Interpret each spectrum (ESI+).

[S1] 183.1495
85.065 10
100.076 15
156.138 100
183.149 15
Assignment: Likely formula C10H18N2O ([M+H]+, ion C10H19N2O+). Estimated probability 0.99. Observed at 172 s.
Fragment ions: 183.149 precursor | 156.138 C9H18NO+ | 100.076 C5H10NO+ | 85.065 C5H9O+

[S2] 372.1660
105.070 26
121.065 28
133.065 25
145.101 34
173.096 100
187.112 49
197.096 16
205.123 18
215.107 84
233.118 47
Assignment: Likely formula C17H22O8 ([M+NH4]+, ion C17H26NO8+). Estimated probability 0.97. Observed at 202 s.
Fragment ions: 233.118 C14H17O3+ | 215.107 C14H15O2+ | 205.123 C13H17O2+ | 197.096 C14H13O+ | 187.112 C13H15O+ | 173.096 C12H13O+ | 145.101 C11H13+ | 133.065 C9H9O+ | 121.065 C8H9O+ | 105.070 C8H9+

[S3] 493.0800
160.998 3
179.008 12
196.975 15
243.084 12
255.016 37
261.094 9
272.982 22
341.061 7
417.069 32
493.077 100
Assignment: No confident match or formula. Observed at 181 s.

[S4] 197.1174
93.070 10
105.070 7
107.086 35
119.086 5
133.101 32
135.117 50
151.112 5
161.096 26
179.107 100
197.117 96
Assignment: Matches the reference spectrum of Loliolide. Formula C11H16O3, ion [M+H]+, structure CC1(C)CC(O)CC2(C)OC(=O)C=C12. A positional isomer or stereoisomer could give the same spectrum. Observed at 150 s.
Fragment ions: 197.117 precursor | 179.107 C11H15O2+ | 161.096 C11H13O+ | 151.112 C10H15O+ | 135.117 C10H15+ | 133.101 C10H13+ | 119.086 C9H11+ | 107.086 C8H11+ | 105.070 C8H9+ | 93.070 C7H9+

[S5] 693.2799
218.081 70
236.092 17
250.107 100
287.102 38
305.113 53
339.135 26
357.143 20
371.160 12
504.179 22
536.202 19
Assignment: Not annotated. Observed at 195 s.

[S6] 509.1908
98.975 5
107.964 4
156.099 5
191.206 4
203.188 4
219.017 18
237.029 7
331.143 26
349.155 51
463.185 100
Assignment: Unassigned. Observed at 190 s.

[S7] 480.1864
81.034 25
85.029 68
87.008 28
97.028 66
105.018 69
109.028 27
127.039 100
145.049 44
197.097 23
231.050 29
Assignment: Likely formula C23H26O10 ([M+NH4]+, ion C23H30NO10+). Estimated probability 0.97. Observed at 185 s.
Ranked candidates for C23H26O10 [M+NH4]+: O=C(O)CC(=O)OCC1OC(OC(c2ccccc2)C(O)c2ccccc2)C(O)C(O)C1O (in silico): 0.16 | none of these: 0.84
Fragment ions: 231.050 C9H11O7+ | 197.097 C14H13O+ | 145.049 C6H9O4+ | 127.039 C6H7O3+ | 109.028 C6H5O2+ | 105.018 C3H5O4+ | 97.028 C5H5O2+ | 87.008 C3H3O3+ | 85.029 C4H5O2+ | 81.034 C5H5O+

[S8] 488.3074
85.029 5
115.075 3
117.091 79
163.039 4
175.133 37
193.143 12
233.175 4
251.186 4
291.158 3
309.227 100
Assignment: Likely formula C21H42O11 ([M+NH4]+, ion C21H46NO11+). Estimated probability 0.99. Observed at 150 s.
Ranked candidates for C21H42O11 [M+NH4]+: CC(O)COC(C)COC(C)COC(C)COC(C)COC1OC(CO)C(O)C(O)C1O (in silico): 0.09 | CC(CO)OCC(C)OCC(C)OCC(C)OCC(C)OC1OC(CO)C(O)C(O)C1O (in silico): 0.09 | none of these: 0.82
Fragment ions: 309.227 C15H33O6+ | 251.186 C12H27O5+ | 233.175 C12H25O4+ | 193.143 C9H21O4+ | 175.133 C9H19O3+ | 163.039 C9H7O3+ | 117.091 C6H13O2+ | 85.029 C4H5O2+

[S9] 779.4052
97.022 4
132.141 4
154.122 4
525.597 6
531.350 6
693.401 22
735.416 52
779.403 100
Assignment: No confident match or formula. Observed at 202 s.

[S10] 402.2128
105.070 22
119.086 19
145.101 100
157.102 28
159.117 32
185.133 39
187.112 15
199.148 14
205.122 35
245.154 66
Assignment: Likely formula C19H28O8 ([M+NH4]+, ion C19H32NO8+). Estimated probability 0.97. Observed at 189 s.
Fragment ions: 245.154 C16H21O2+ | 205.122 C13H17O2+ | 199.148 C15H19+ | 187.112 C13H15O+ | 185.133 C14H17+ | 159.117 C12H15+ | 157.102 C12H13+ | 145.101 C11H13+ | 119.086 C9H11+ | 105.070 C8H9+

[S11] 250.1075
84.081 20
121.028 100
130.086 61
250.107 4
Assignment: Likely formula C13H15NO4 ([M+H]+, ion C13H16NO4+). Estimated probability 0.98. Observed at 153 s.
Ranked candidates for C13H15NO4 [M+H]+: 1-(4-hydroxybenzoyl)piperidine-2-carboxylic acid, O=C(O)C1CCCCN1C(=O)c1ccc(O)cc1: 0.12 | 1-(4-hydroxybenzoyl)-2-methylpyrrolidine-2-carboxylic acid, CC1(C(=O)O)CCCN1C(=O)c1ccc(O)cc1: 0.05 | none of these: 0.83
Fragment ions: 250.107 precursor | 130.086 C6H12NO2+ | 121.028 C7H5O2+ | 84.081 C5H10N+

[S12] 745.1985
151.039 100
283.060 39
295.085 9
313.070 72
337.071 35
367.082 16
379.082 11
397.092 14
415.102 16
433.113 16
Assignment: Likely formula C35H36O18 ([M+H]+, ion C35H37O18+). Class: Flavonoids. Estimated probability 0.99. Observed at 149 s.
Ranked candidates for C35H36O18 [M+H]+: COc1cc(C(=O)OCC2OC(OC3C(c4c(O)cc5oc(-c6ccc(O)cc6)cc(=O)c5c4O)OC(CO)C(O)C3O)C(O)C(O)C2O)ccc1O (in silico): 0.10 | none of these: 0.90
Fragment ions: 433.113 C21H21O10+ | 415.102 C21H19O9+ | 397.092 C21H17O8+ | 379.082 C21H15O7+ | 367.082 C20H15O7+ | 337.071 C19H13O6+ | 313.070 C17H13O6+ | 283.060 C16H11O5+ | 151.039 C8H7O3+

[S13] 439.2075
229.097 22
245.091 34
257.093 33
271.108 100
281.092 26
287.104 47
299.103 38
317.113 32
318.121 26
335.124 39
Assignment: Unknown. Observed at 195 s.

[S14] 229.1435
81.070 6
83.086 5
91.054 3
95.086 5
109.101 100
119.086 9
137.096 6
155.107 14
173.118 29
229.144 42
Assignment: Likely formula C12H20O4 ([M+H]+, ion C12H21O4+). Estimated probability 0.92. Observed at 163 s.
Fragment ions: 229.144 precursor | 173.118 C9H17O3+ | 155.107 C9H15O2+ | 137.096 C9H13O+ | 119.086 C9H11+ | 109.101 C8H13+ | 95.086 C7H11+ | 83.086 C6H11+ | 81.070 C6H9+

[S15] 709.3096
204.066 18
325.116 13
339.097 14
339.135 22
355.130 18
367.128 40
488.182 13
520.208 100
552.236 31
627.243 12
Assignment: No annotation. Observed at 180 s.

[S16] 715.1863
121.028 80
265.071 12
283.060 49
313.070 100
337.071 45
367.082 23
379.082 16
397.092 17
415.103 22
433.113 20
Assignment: Likely formula C34H34O17 ([M+H]+, ion C34H35O17+). Class: Flavonoids. Estimated probability 0.99. Observed at 152 s.
Ranked candidates for C34H34O17 [M+H]+: O=C(OCC1OC(OC2C(c3c(O)cc4oc(-c5ccc(O)cc5)cc(=O)c4c3O)OC(CO)C(O)C2O)C(O)C(O)C1O)c1ccc(O)cc1 (in silico): 0.15 | O=C(OCC1OC(Oc2cc3oc(-c4ccc(O)cc4)cc(=O)c3c(O)c2C2OC(CO)C(O)C(O)C2O)C(O)C(O)C1O)c1ccc(O)cc1 (in silico): 0.06 | none of these: 0.79
Fragment ions: 433.113 C21H21O10+ | 415.103 C21H19O9+ | 397.092 C21H17O8+ | 379.082 C21H15O7+ | 367.082 C20H15O7+ | 337.071 C19H13O6+ | 313.070 C17H13O6+ | 283.060 C16H11O5+ | 265.071 C13H13O6+ | 121.028 C7H5O2+

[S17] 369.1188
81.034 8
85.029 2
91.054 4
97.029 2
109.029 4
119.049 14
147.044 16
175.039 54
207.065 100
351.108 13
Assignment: The ion is C17H21O9+. Class: Cinnamic acids and derivatives. Estimated probability 1.00. Observed at 173 s.
Fragment ions: 351.108 C17H19O8+ | 207.065 C11H11O4+ | 175.039 C10H7O3+ | 147.044 C9H7O2+ | 119.049 C8H7O+ | 109.029 C6H5O2+ | 91.054 C7H7+ | 81.034 C5H5O+

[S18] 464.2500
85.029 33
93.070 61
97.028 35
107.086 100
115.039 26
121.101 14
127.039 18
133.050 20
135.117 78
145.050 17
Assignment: C21H34O10, [M+NH4]+: CC1(C)C2CC=C(COC3OC(COC4OCC(O)(CO)C4O)C(O)C(O)C3O)C1C2 or an isomer (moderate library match). (Lipids and lipid-like molecules > Prenol lipids). Observed at 183 s.
Fragment ions: 145.050 C6H9O4+ | 135.117 C10H15+ | 133.050 C5H9O4+ | 127.039 C6H7O3+ | 115.039 C5H7O3+ | 107.086 C8H11+ | 97.028 C5H5O2+ | 93.070 C7H9+ | 85.029 C4H5O2+

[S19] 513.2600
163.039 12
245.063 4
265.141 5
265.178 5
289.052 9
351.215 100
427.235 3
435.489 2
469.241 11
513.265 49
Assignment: No annotation. Observed at 188 s.

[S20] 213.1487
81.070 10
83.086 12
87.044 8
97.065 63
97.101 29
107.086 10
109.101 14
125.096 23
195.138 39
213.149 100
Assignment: The ion is C12H21O3+. Estimated probability 1.00. Observed at 174 s.
Fragment ions: 213.149 precursor | 195.138 C12H19O2+ | 125.096 C8H13O+ | 109.101 C8H13+ | 107.086 C8H11+ | 97.101 C7H13+ | 97.065 C6H9O+ | 87.044 C4H7O2+ | 83.086 C6H11+ | 81.070 C6H9+

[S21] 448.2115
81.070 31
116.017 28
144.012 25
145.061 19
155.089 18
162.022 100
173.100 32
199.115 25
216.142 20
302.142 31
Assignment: Likely formula C19H33N3O7S ([M+H]+, ion C19H34N3O7S+). Estimated probability 0.99. Observed at 164 s.
Ranked candidates for C19H33N3O7S [M+H]+: CCCCCCC(CC=O)SCC(NC(=O)CCC(N)C(=O)O)C(=O)NCC(=O)O: 0.43 | none of these: 0.57
Fragment ions: 302.142 C14H24NO4S+ | 216.142 C11H22NOS+ | 199.115 C11H19OS+ | 173.100 C9H17OS+ | 162.022 C5H8NO3S+ | 155.089 C9H15S+ | 145.061 C5H9N2O3+ | 144.012 C5H6NO2S+ | 116.017 C4H6NOS+ | 81.070 C6H9+

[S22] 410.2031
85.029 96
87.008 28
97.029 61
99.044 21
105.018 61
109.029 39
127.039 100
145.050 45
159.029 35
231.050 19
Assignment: Likely formula C17H28O10 ([M+NH4]+, ion C17H32NO10+). Estimated probability 0.91. Observed at 205 s.
Ranked candidates for C17H28O10 [M+NH4]+: CCCCCCCC(=O)OC1OC(COC(=O)CC(=O)O)C(O)C(O)C1O (in silico): 0.19 | none of these: 0.81
Fragment ions: 159.029 C6H7O5+ | 145.050 C6H9O4+ | 127.039 C6H7O3+ | 109.029 C6H5O2+ | 105.018 C3H5O4+ | 99.044 C5H7O2+ | 97.029 C5H5O2+ | 87.008 C3H3O3+ | 85.029 C4H5O2+

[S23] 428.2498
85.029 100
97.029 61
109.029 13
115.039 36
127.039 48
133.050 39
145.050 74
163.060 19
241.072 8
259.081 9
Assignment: Likely formula C18H34O10 ([M+NH4]+, ion C18H38NO10+). Class: Fatty Acyls. Estimated probability 1.00. Observed at 165 s.
Fragment ions: 163.060 C6H11O5+ | 145.050 C6H9O4+ | 133.050 C5H9O4+ | 127.039 C6H7O3+ | 115.039 C5H7O3+ | 109.029 C6H5O2+ | 97.029 C5H5O2+ | 85.029 C4H5O2+

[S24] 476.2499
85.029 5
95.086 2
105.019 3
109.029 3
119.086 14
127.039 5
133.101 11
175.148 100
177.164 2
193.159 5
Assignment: Likely formula C22H34O10 ([M+NH4]+, ion C22H38NO10+). Estimated probability 0.98. Observed at 170 s.
Fragment ions: 193.159 C13H21O+ | 175.148 C13H19+ | 133.101 C10H13+ | 127.039 C6H7O3+ | 119.086 C9H11+ | 85.029 C4H5O2+

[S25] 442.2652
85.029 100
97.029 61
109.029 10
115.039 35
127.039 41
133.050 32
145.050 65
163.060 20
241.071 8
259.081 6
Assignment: [M+NH4]+ of 2-octoxy-6-[[(2S,3R,4S,5R)-3,4,5-trihydroxyoxan-2-yl]oxymethyl]oxane-3,4,5-triol (C19H36O10); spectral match. CCCCCCCCOC1OC(COC2OCC(O)C(O)C2O)C(O)C(O)C1O Isomers are not excluded. (Lipids and lipid-like molecules > Fatty Acyls). Observed at 185 s.
Fragment ions: 241.071 C11H13O6+ | 163.060 C6H11O5+ | 145.050 C6H9O4+ | 133.050 C5H9O4+ | 127.039 C6H7O3+ | 115.039 C5H7O3+ | 109.029 C6H5O2+ | 97.029 C5H5O2+ | 85.029 C4H5O2+

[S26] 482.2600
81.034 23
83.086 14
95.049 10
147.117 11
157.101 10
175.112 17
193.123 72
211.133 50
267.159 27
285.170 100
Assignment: Likely formula C21H36O11 ([M+NH4]+, ion C21H40NO11+). Estimated probability 0.98. Observed at 155 s.
Fragment ions: 285.170 C15H25O5+ | 211.133 C12H19O3+ | 193.123 C12H17O2+ | 175.112 C12H15O+ | 157.101 C12H13+ | 147.117 C11H15+ | 95.049 C6H7O+ | 83.086 C6H11+ | 81.034 C5H5O+

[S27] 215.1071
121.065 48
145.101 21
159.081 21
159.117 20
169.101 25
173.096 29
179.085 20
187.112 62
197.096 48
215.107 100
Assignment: The ion is C14H15O2+. Estimated probability 1.00. Observed at 202 s.
Fragment ions: 215.107 precursor | 197.096 C14H13O+ | 187.112 C13H15O+ | 179.085 C14H11+ | 173.096 C12H13O+ | 169.101 C13H13+ | 159.117 C12H15+ | 159.081 C11H11O+ | 145.101 C11H13+ | 121.065 C8H9O+

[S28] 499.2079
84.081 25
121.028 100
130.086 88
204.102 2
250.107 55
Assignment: The ion is C26H31N2O8+. Estimated probability 0.96. Observed at 153 s.
Fragment ions: 250.107 C13H16NO4+ | 130.086 C6H12NO2+ | 121.028 C7H5O2+ | 84.081 C5H10N+

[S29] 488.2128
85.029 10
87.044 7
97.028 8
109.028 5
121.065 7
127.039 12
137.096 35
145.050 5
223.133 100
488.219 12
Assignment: Likely formula C22H30O11 ([M+NH4]+, ion C22H34NO11+). Estimated probability 0.97. Observed at 158 s.
Fragment ions: 223.133 C13H19O3+ | 145.050 C6H9O4+ | 137.096 C9H13O+ | 127.039 C6H7O3+ | 121.065 C8H9O+ | 109.028 C6H5O2+ | 97.028 C5H5O2+ | 87.044 C4H7O2+ | 85.029 C4H5O2+

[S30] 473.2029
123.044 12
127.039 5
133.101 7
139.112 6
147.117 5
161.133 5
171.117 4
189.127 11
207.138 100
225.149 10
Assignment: The ion is C22H33O11+. Estimated probability 0.99. Observed at 156 s.
Fragment ions: 225.149 C13H21O3+ | 207.138 C13H19O2+ | 189.127 C13H17O+ | 171.117 C13H15+ | 161.133 C12H17+ | 147.117 C11H15+ | 139.112 C9H15O+ | 133.101 C10H13+ | 127.039 C6H7O3+ | 123.044 C7H7O2+

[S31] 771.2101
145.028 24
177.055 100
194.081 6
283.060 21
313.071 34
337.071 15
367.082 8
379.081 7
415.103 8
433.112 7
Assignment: The ion is C37H39O18+. Class: Flavonoids. Estimated probability 1.00. Observed at 162 s.
Fragment ions: 433.112 C21H21O10+ | 415.103 C21H19O9+ | 379.081 C21H15O7+ | 367.082 C20H15O7+ | 337.071 C19H13O6+ | 313.071 C17H13O6+ | 283.060 C16H11O5+ | 177.055 C10H9O3+ | 145.028 C9H5O2+

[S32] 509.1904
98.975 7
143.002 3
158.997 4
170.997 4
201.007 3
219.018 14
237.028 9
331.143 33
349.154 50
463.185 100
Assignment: Unknown. Observed at 184 s.

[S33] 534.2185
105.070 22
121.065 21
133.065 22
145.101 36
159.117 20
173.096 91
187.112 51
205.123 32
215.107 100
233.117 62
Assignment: Likely formula C23H32O13 ([M+NH4]+, ion C23H36NO13+). Estimated probability 1.00. Observed at 172 s.
Fragment ions: 233.117 C14H17O3+ | 215.107 C14H15O2+ | 205.123 C13H17O2+ | 187.112 C13H15O+ | 173.096 C12H13O+ | 159.117 C12H15+ | 145.101 C11H13+ | 133.065 C9H9O+ | 121.065 C8H9O+ | 105.070 C8H9+

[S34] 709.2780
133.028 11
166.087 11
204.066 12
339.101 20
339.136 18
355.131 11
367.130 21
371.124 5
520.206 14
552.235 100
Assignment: Unassigned. Observed at 170 s.

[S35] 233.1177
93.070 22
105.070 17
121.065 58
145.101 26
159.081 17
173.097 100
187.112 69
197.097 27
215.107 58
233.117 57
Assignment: The ion is C14H17O3+. Estimated probability 1.00. Observed at 202 s.
Fragment ions: 233.117 precursor | 215.107 C14H15O2+ | 197.097 C14H13O+ | 187.112 C13H15O+ | 173.097 C12H13O+ | 159.081 C11H11O+ | 145.101 C11H13+ | 121.065 C8H9O+ | 105.070 C8H9+ | 93.070 C7H9+

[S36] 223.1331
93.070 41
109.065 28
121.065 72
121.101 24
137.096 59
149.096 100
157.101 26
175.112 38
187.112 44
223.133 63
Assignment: The ion is C13H19O3+. Estimated probability 1.00. Observed at 158 s.
Fragment ions: 223.133 precursor | 187.112 C13H15O+ | 175.112 C12H15O+ | 157.101 C12H13+ | 149.096 C10H13O+ | 137.096 C9H13O+ | 121.101 C9H13+ | 121.065 C8H9O+ | 109.065 C7H9O+ | 93.070 C7H9+

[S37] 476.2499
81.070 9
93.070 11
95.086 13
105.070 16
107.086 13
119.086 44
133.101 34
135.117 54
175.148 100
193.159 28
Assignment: Likely formula C22H34O10 ([M+NH4]+, ion C22H38NO10+). Class: Prenol lipids. Estimated probability 0.97. Observed at 204 s.
Fragment ions: 193.159 C13H21O+ | 175.148 C13H19+ | 135.117 C10H15+ | 133.101 C10H13+ | 119.086 C9H11+ | 107.086 C8H11+ | 105.070 C8H9+ | 95.086 C7H11+ | 93.070 C7H9+ | 81.070 C6H9+

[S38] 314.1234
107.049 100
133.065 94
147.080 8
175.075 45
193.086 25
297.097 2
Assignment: The ion is C14H20NO7+. Estimated probability 0.94. Observed at 156 s.
Fragment ions: 193.086 C11H13O3+ | 175.075 C11H11O2+ | 147.080 C10H11O+ | 133.065 C9H9O+ | 107.049 C7H7O+

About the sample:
Sample origin: Cucumis melo
Mass spectrometer: q-exactive
Material: leaf
Time: 45 days plant
Treatment: untreated seeds (control)
Dataset: Bacterized plants 2 - control and 3610
Accession: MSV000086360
